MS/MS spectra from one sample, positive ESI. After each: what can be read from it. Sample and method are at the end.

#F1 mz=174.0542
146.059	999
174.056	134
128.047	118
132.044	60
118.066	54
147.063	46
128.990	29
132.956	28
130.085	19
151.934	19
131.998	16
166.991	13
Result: Composition C10H8NO2+; not identified further. It comes off at 2.4 min.
Ranked candidates: 26% (2-oxo-2,3-dihydro-1H-indol-3-yl)acetic acid, O=C(O)CC1C(O)=Nc2ccccc21 as [M+H-H2O]+ | 4% N-Phenylmaleimide, O=C1C=CC(=O)N1c1ccccc1 as [M+H]+ | 70% other
Peak assignments: 132.044 = C8H6NO+ (loss of C2H2O) | 146.059 = C9H8NO+ (loss of CO) | 174.056 = C10H8NO2+ precursor

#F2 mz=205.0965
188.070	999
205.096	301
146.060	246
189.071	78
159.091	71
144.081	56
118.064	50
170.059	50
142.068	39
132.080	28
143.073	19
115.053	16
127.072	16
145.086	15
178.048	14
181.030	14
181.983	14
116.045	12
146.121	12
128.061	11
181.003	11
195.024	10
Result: Level 2: Tryptophan | C11H12N2O2 | [M+H]+ | NC(Cc1c[nH]c2ccccc12)C(=O)O The isomer O=C(O)CNCc1c[nH]c2ccccc12 fits about as well. Belongs to Organoheterocyclic compounds > Indoles and derivatives. It comes off at 1.8 min.
Peak assignments: 118.064 = C8H8N+ (loss of C3H5NO2) | 132.080 = C9H10N+ (loss of C2H3NO2) | 144.081 = C10H10N+ (loss of CH3NO2) | 146.060 = C9H8NO+ (loss of C2H5NO) | 159.091 = C10H11N2+ (loss of CH2O2) | 170.059 = C11H8NO+ (loss of H2O + NH3) | 188.070 = C11H10NO2+ (loss of NH3) | 205.096 = C11H13N2O2+ precursor

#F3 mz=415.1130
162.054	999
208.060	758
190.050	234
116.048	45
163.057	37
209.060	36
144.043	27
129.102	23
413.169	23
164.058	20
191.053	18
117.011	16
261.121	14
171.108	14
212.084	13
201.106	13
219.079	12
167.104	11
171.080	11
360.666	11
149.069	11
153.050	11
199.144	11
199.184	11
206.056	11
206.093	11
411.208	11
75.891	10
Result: Composition C20H19N2O8+; not identified further. It comes off at 2.1 min.
Peak assignments: 116.048 = C8H6N+ | 162.054 = C9H8NO2+ | 190.050 = C10H8NO3+ | 208.060 = C10H10NO4+

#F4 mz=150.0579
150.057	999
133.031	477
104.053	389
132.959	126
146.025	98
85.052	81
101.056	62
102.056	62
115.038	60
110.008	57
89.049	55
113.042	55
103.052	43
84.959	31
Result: C5H12NO2S+; most likely C5H11NO2S as [M+H]+. No structure assigned. Class: Carboxylic acids and derivatives. It comes off at 0.4 min.
Ranked candidates for C5H11NO2S [M+H]+: 39% Methionine, CSCCC(N)C(=O)O | 61% other
Peak assignments: 104.053 = C4H10NS+ (loss of CH2O2) | 133.031 = C5H9O2S+ (loss of NH3) | 150.057 = C5H12NO2S+ precursor

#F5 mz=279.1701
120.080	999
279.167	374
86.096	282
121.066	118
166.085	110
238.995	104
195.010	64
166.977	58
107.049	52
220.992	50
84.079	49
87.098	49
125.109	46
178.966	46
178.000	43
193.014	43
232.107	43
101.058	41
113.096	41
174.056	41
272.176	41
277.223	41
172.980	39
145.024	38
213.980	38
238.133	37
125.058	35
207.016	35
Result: C15H23N2O3+; most likely C15H22N2O3 as [M+H]+. No structure assigned. Class: Carboxylic acids and derivatives. It comes off at 2.6 min.
Ranked candidates for C15H22N2O3 [M+H]+: 14% H-Leu-Phe-OH, CC(C)CC(N)C(=O)NC(Cc1ccccc1)C(=O)O | 86% other
Peak assignments: 86.096 = C5H12N+ | 107.049 = C7H7O+ | 113.096 = C7H13O+ | 120.080 = C8H10N+ | 166.085 = C9H12NO2+ | 279.167 = C15H23N2O3+ precursor

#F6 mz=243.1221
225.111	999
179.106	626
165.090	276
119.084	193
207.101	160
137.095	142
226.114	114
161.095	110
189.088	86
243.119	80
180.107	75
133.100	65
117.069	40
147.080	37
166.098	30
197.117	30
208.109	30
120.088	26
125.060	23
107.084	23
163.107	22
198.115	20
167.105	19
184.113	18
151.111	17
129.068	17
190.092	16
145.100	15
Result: Composition C12H19O5+; not identified further. It comes off at 2.6 min.
Peak assignments: 117.069 = C9H9+ | 119.084 = C9H11+ | 133.100 = C10H13+ | 137.095 = C9H13O+ | 161.095 = C11H13O+ (loss of CH6O4) | 165.090 = C10H13O2+ (loss of C2H6O3) | 179.106 = C11H15O2+ (loss of CH2O2 + H2O) | 207.101 = C12H15O3+ (loss of 2 H2O) | 225.111 = C12H17O4+ (loss of H2O) | 243.119 = C12H19O5+ precursor

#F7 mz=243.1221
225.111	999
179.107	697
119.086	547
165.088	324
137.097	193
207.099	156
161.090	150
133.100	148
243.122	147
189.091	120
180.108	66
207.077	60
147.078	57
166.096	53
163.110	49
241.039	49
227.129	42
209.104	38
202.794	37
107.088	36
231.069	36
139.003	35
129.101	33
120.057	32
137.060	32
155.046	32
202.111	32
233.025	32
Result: Composition C12H19O5+; not identified further. Another ion of the same compound would help confirm this. It comes off at 2.6 min.
Peak assignments: 119.086 = C9H11+ | 133.100 = C10H13+ | 179.107 = C11H15O2+ (loss of CH2O2 + H2O) | 189.091 = C12H13O2+ (loss of 3 H2O) | 225.111 = C12H17O4+ (loss of H2O) | 243.122 = C12H19O5+ precursor

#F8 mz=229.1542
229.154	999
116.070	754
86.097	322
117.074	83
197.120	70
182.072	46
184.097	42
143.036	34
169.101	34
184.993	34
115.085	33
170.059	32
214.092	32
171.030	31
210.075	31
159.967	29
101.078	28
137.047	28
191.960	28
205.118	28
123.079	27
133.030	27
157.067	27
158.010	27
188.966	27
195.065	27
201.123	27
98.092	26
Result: C11H21N2O3+; most likely C11H20N2O3 as [M+H]+. No structure assigned. It comes off at 1.9 min.
Ranked candidates for C11H20N2O3 [M+H]+: 14% H-Ile-Pro-OH, CCC(C)C(N)C(=O)N1CCCC1C(=O)O | 9% Leucylproline, CC(C)CC(N)C(=O)N1CCCC1C(=O)O | 77% other
Peak assignments: 115.085 = C5H11N2O+ | 116.070 = C5H10NO2+ | 184.097 = C9H14NO3+ (loss of C2H7N) | 229.154 = C11H21N2O3+ precursor

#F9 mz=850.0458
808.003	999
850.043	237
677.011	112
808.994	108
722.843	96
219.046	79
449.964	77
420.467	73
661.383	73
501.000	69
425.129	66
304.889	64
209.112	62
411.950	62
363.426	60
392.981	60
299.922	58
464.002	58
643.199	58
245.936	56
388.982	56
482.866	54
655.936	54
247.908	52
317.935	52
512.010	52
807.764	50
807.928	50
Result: Not annotated. It comes off at 0.7 min.

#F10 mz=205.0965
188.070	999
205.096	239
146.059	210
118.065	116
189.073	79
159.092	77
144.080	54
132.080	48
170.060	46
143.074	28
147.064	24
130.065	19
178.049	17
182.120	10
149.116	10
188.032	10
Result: Putatively Tryptophan (C11H12N2O2, [M+H]+): NC(Cc1c[nH]c2ccccc12)C(=O)O Could also be O=C(O)CNCc1c[nH]c2ccccc12. Belongs to Indoles and derivatives. It comes off at 1.8 min.
Peak assignments: 118.065 = C8H8N+ (loss of C3H5NO2) | 132.080 = C9H10N+ (loss of C2H3NO2) | 144.080 = C10H10N+ (loss of CH3NO2) | 146.059 = C9H8NO+ (loss of C2H5NO) | 159.092 = C10H11N2+ (loss of CH2O2) | 170.060 = C11H8NO+ (loss of H2O + NH3) | 188.070 = C11H10NO2+ (loss of NH3) | 205.096 = C11H13N2O2+ precursor

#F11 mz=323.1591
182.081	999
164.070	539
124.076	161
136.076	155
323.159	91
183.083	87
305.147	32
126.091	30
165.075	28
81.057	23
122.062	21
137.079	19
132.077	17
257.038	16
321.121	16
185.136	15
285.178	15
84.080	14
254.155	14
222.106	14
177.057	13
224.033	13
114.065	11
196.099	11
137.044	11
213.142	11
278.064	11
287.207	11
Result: Ion formula probably C16H23N2O5+. It comes off at 2.7 min.
Peak assignments: 136.076 = C8H10NO+ | 164.070 = C9H10NO2+ | 182.081 = C9H12NO3+ | 323.159 = C16H23N2O5+ precursor

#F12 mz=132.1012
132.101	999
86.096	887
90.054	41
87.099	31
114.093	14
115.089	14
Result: C6H14NO2+; most likely C6H13NO2 as [M+H]+. No structure assigned. Class: Carboxylic acids and derivatives. It comes off at 0.3 min.
Ranked candidates for C6H13NO2 [M+H]+: 6% 2-(propylamino)propanoic acid, CCCNC(C)C(=O)O | 6% Leucine, CC(C)CC(N)C(=O)O | 88% other
Peak assignments: 86.096 = C5H12N+ (loss of CH2O2) | 90.054 = C3H8NO2+ (loss of C3H6) | 132.101 = C6H14NO2+ precursor

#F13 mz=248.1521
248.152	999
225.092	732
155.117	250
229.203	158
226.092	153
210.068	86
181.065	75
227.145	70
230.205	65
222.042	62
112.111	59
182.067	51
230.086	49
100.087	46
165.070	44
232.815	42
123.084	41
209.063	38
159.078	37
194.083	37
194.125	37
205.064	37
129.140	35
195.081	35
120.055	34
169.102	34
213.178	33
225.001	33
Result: Not annotated. It comes off at 2.4 min.

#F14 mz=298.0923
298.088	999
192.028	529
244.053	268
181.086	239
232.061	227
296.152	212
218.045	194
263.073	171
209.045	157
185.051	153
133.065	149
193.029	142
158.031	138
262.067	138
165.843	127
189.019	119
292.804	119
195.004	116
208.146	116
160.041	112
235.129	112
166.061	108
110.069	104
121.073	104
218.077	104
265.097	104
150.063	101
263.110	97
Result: No confident match or formula. It comes off at 1.8 min.

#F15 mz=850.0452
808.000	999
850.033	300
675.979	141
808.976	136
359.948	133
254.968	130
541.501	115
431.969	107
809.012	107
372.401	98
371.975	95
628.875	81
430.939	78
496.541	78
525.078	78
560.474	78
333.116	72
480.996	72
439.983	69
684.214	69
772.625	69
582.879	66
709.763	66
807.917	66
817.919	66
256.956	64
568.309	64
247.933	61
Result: No annotation. It comes off at 1.2 min.

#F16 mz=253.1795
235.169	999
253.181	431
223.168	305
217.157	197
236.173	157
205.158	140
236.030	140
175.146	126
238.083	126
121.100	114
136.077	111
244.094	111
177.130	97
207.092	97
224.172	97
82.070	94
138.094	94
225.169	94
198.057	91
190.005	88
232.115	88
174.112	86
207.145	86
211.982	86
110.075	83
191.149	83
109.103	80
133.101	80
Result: Composition C15H25O3+; not identified further. It comes off at 2.5 min.
Peak assignments: 121.100 = C9H13+ | 133.101 = C10H13+ | 205.158 = C14H21O+ (loss of CH4O2) | 217.157 = C15H21O+ (loss of 2 H2O) | 223.168 = C14H23O2+ (loss of CH2O) | 235.169 = C15H23O2+ (loss of H2O) | 253.181 = C15H25O3+ precursor

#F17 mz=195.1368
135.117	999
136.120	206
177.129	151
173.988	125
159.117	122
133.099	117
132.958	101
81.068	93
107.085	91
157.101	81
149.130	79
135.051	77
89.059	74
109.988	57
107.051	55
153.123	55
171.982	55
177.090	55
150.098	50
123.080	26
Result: Composition C12H19O2+; not identified further. It comes off at 2.6 min.
Ranked candidates for C12H18O2 [M+H]+: 13% C=C(C)C1CC=C(C)C(OC(C)=O)C1 | 87% other
Peak assignments: 107.085 = C8H11+ (loss of C4H8O2) | 135.117 = C10H15+ (loss of C2H4O2) | 159.117 = C12H15+ (loss of 2 H2O)

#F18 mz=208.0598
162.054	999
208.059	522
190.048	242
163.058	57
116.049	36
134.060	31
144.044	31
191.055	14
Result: Composition C10H10NO4+; not identified further. It comes off at 2.0 min.
Peak assignments: 162.054 = C9H8NO2+ (loss of CH2O2) | 190.048 = C10H8NO3+ (loss of H2O) | 208.059 = C10H10NO4+ precursor

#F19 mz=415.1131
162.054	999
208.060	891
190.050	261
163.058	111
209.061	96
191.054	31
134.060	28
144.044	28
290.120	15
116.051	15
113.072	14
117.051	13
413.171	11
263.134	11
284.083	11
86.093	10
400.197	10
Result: Composition C20H19N2O8+; not identified further. It comes off at 2.1 min.
Peak assignments: 162.054 = C9H8NO2+ | 190.050 = C10H8NO3+ | 208.060 = C10H10NO4+

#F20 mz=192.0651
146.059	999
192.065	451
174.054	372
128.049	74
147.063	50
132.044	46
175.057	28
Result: Composition C10H10NO3+; not identified further. Class: Indoles and derivatives. It comes off at 2.4 min.
Peak assignments: 128.049 = C9H6N+ (loss of CH2O2 + H2O) | 132.044 = C8H6NO+ (loss of C2H4O2) | 146.059 = C9H8NO+ (loss of CH2O2) | 174.054 = C10H8NO2+ (loss of H2O) | 192.065 = C10H10NO3+ precursor

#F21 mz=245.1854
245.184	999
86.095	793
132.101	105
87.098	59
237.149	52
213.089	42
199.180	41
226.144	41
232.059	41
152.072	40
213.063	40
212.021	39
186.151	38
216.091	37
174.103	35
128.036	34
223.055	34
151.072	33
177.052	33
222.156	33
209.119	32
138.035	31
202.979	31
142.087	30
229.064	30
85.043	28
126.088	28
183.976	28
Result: C12H25N2O3+; most likely C12H24N2O3 as [M+H]+. No structure assigned. Class: Carboxylic acids and derivatives. It comes off at 2.2 min.
Ranked candidates for C12H24N2O3 [M+H]+: 26% Leucylleucine, CC(C)CC(N)C(=O)NC(CC(C)C)C(=O)O | 13% H-Leu-Ile-OH, CCC(C)C(NC(=O)C(N)CC(C)C)C(=O)O | 5% H-Ile-Leu-OH, CCC(C)C(N)C(=O)NC(CC(C)C)C(=O)O | 56% other
Peak assignments: 86.095 = C5H12N+ | 132.101 = C6H14NO2+ | 199.180 = C11H23N2O+ (loss of CH2O2) | 245.184 = C12H25N2O3+ precursor

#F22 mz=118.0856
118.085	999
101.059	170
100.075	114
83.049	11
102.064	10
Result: Composition C5H12NO2+; not identified further. It comes off at 0.3 min.
Peak assignments: 83.049 = C5H7O+ (loss of H2O + NH3) | 100.075 = C5H10NO+ (loss of H2O) | 101.059 = C5H9O2+ (loss of NH3) | 118.085 = C5H12NO2+ precursor

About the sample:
Source: Mus musculus
Acquired on: maXis
This injection: health: autism spectrum disorder model
Project: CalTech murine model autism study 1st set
